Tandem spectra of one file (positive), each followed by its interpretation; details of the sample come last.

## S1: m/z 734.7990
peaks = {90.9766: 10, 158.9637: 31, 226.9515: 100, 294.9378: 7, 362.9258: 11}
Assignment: No confident match or formula. Retention time: 11.7 min.

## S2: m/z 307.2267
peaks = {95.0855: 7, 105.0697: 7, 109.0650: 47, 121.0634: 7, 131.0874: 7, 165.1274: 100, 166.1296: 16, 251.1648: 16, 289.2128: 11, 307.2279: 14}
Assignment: The ion is C19H31O3+. (p = 0.99). Retention time: 6.7 min.
Ranked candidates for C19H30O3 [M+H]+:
  9-(3-methyl-5-pentylfuran-2-yl)non-8-enoic acid, CCCCCc1cc(C)c(C=CCCCCCCC(=O)O)o1: 0.44
  none of these: 0.56

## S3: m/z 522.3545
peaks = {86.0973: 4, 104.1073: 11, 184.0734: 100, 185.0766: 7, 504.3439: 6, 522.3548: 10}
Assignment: lysophosphatidylcholine; LPC 18:1; C26H52NO7P; [M+H]+. Retention time: 6.8 min.

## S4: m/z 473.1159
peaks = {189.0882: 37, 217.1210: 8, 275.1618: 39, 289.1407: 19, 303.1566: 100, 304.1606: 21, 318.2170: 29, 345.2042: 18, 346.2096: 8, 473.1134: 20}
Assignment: Unknown. Retention time: 7.0 min.

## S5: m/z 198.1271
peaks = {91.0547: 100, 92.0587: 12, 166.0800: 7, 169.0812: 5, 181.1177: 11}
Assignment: The ion is C14H16N+. (p = 0.96). Retention time: 12.5 min.

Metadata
Species: Asparagopsis armata
Mass spectrometer: maXis
Preparation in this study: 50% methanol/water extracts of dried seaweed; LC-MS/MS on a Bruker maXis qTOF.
Material: seaweed thallus
Extract: 50% methanol/water
Title: Macroalgae samples from Kona, HI
Keywords: seaweed, macroalgae
